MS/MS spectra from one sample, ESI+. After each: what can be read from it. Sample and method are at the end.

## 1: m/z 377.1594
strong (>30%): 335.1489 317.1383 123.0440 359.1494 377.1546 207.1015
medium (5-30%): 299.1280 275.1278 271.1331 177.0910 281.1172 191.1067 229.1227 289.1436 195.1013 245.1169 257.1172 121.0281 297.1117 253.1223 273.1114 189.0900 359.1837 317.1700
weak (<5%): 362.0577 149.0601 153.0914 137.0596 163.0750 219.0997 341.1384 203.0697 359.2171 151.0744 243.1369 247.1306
Ion formula C20H25O7+; adduct and structure open. Estimated probability 1.00. RT = 406 s

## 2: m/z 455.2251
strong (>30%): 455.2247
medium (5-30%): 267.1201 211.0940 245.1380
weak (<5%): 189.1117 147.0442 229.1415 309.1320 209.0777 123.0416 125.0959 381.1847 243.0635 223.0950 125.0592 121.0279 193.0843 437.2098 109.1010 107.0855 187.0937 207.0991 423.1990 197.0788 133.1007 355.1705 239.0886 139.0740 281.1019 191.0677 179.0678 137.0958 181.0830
C21H36NaO9+; most likely C21H36O9 as [M+Na]+. No structure assigned. Estimated probability 0.98. RT = 408 s

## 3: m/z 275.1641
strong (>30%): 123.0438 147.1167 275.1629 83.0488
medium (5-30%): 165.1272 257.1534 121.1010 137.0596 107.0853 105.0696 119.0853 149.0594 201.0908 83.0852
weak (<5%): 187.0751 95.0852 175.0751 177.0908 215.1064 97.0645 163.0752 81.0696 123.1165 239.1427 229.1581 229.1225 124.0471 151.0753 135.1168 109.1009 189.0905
Ion formula C17H23O3+; adduct and structure open. Estimated probability 1.00. RT = 413 s

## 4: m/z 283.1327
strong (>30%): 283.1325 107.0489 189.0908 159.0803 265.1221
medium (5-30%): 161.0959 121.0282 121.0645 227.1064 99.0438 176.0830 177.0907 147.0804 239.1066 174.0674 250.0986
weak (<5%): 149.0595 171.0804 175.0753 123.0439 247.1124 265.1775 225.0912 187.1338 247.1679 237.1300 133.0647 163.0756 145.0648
Ion formula C18H19O3+; adduct and structure open. Estimated probability 1.00. RT = 416 s

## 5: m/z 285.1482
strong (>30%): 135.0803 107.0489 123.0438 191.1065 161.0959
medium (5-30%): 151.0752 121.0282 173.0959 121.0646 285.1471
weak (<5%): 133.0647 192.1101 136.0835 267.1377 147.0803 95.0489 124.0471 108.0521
Ion formula C18H21O3+; adduct and structure open. Estimated probability 1.00. RT = 441 s

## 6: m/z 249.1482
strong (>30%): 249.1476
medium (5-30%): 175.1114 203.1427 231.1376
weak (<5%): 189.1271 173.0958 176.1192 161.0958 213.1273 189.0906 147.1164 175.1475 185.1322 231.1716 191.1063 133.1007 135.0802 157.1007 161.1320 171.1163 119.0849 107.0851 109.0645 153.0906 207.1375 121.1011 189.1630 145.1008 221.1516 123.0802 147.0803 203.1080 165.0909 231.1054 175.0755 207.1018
C15H21O3+; most likely C15H20O3 as [M+H]+. No structure assigned. Estimated probability 0.94. RT = 453 s.
Ranked candidates for C15H20O3 [M+H]+: Terrecyclic Acid, C=C1C(=O)CC2C3CCC(C(=O)O)C12CC3(C)C, p=5%; CC1=C2CC3OC3(C)C2CC2C(C1)OC(=O)C2C, p=5%; something else, p=90%

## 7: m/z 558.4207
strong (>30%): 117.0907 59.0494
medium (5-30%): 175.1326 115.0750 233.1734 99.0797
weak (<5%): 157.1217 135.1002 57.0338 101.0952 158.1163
Best structure, with high confidence: PPG (9), CC(O)COC(C)COC(C)COC(C)COC(C)COC(C)COC(C)COC(C)COC(C)CO (C27H56O10, [M+NH4]+). Estimated probability 0.95. RT = 471 s.
Ranked candidates for C27H56O10 [M+NH4]+: PPG (9), CC(O)COC(C)COC(C)COC(C)COC(C)COC(C)COC(C)COC(C)COC(C)CO, p=95%; something else, p=5%

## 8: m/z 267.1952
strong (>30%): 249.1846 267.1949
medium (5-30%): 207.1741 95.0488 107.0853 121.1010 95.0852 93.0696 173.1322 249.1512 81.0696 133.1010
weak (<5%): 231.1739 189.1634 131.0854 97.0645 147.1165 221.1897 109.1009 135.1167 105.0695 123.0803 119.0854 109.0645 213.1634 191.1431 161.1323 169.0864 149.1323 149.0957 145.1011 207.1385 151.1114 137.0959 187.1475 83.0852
Ion formula C16H27O3+; adduct and structure open. Estimated probability 1.00. RT = 474 s

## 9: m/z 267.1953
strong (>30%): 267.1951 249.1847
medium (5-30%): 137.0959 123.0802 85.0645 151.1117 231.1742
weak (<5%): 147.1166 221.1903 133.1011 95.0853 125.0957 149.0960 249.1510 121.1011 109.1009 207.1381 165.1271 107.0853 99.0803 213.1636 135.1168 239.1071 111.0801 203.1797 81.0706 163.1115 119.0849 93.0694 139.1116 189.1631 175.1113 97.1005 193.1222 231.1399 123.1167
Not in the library, but it fragments like FA 18:2;O offset by -30.0470 = -C2H6. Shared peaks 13, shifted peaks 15. Ion C16H27O3+, neutral C16H26O3. The scaffold is a hypothesis. RT = 487 s

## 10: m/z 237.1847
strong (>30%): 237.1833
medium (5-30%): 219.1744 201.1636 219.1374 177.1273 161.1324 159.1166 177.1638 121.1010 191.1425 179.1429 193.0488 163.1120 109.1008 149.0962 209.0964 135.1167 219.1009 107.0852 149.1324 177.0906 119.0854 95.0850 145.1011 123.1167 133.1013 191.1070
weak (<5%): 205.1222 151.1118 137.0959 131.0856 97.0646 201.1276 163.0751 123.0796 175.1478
C15H25O2+; most likely C15H24O2 as [M+H]+. No structure assigned. Estimated probability 0.91. RT = 488 s

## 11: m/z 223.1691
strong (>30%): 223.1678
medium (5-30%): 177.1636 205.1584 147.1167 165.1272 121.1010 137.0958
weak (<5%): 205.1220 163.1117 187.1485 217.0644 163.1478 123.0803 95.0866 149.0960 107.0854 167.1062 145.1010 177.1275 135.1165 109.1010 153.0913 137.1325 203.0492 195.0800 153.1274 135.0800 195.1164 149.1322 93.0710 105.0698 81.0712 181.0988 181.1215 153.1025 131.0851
C14H23O2+; most likely C14H22O2 as [M+H]+. No structure assigned. Estimated probability 0.87. RT = 489 s.
Ranked candidates for C14H22O2 [M+H]+: Kobusone, CC1(C)CC2C(=O)CCC3OC3(C)CCC21, p=11%; something else, p=89%

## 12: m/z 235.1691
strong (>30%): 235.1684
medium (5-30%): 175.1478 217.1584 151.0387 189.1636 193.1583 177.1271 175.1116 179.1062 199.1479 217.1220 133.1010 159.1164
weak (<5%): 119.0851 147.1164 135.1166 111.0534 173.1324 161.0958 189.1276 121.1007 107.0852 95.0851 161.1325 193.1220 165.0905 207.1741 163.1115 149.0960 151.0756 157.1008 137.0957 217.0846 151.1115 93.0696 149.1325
Ion formula C15H23O2+; adduct and structure open. Estimated probability 1.00. RT = 490 s

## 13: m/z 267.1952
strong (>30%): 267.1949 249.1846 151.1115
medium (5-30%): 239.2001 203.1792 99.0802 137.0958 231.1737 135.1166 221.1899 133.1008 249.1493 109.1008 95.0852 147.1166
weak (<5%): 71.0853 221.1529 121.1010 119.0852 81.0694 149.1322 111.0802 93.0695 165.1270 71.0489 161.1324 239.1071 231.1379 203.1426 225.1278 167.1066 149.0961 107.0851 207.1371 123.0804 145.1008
Ion formula C16H27O3+; adduct and structure open. Estimated probability 1.00. RT = 495 s.
Ranked candidates for C16H26O3 [M+H]+: 5-Pentyl-2-furanheptanoic acid, CCCCCc1ccc(CCCCCCC(=O)O)o1, p=10%; 3,4-Dimethyl-5-propyl-2-furanheptanoic acid, CCCc1oc(CCCCCCC(=O)O)c(C)c1C, p=3%; something else, p=87%

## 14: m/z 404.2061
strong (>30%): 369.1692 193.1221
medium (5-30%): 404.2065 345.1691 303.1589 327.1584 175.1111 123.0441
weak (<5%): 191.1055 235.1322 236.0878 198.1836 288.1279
C22H30NO6+; most likely C22H26O6 as [M+NH4]+. No structure assigned. Estimated probability 0.99. RT = 516 s.
Ranked candidates for C22H26O6 [M+NH4]+: CC(=O)Oc1ccc(CC(C)C(C)Cc2ccc(OC(C)=O)c(O)c2)cc1O (in silico), p=8%; CC(=O)Oc1cc(CC(C)C(C)Cc2ccc(O)c(OC(C)=O)c2)ccc1O (in silico), p=4%; something else, p=88%

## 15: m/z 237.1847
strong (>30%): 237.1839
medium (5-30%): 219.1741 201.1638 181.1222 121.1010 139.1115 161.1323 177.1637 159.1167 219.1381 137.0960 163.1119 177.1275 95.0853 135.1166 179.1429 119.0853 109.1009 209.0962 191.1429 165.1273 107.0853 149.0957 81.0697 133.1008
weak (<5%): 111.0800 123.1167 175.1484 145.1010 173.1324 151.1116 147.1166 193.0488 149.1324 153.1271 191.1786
Ion formula C15H25O2+; adduct and structure open. Estimated probability 1.00. RT = 518 s

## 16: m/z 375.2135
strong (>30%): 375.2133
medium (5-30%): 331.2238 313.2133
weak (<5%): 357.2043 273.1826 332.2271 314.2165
C20H32NaO5+; most likely C20H32O5 as [M+Na]+. No structure assigned. Estimated probability 0.94. RT = 527 s

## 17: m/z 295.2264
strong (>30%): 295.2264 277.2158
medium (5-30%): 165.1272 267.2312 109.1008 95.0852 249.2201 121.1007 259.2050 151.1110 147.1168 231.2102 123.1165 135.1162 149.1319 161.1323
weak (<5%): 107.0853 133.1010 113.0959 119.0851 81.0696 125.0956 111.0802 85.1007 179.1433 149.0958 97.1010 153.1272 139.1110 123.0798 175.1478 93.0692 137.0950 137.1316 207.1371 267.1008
Ion formula C18H31O3+; adduct and structure open. Estimated probability 1.00. RT = 543 s.
Ranked candidates for C18H30O3 [M+H]+: 8-(5-hexylfuran-2-yl)octanoic acid, CCCCCCc1ccc(CCCCCCCC(=O)O)o1, p=19%; something else, p=81%

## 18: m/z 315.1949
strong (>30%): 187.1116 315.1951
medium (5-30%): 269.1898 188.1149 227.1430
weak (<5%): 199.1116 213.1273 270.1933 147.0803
Level 2: 1,4a-dimethyl-9-oxo-7-propan-2-yl-3,4,10,10a-tetrahydro-2H-phenanthrene-1-carboxylic acid | C20H26O3 | [M+H]+ | CC(C)c1ccc2c(c1)C(=O)CC1C(C)(C(=O)O)CCCC21C A positional isomer or stereoisomer could give the same spectrum. RT = 547 s

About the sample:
Source given for the study: environmental samples
MS platform: LTQ Orbitrap Elite
Method: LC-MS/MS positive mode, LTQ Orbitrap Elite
Setting: coastal air
Latitude and longitude as deposited: 32.87 N, 117.25 W
Material: aerosol
Study: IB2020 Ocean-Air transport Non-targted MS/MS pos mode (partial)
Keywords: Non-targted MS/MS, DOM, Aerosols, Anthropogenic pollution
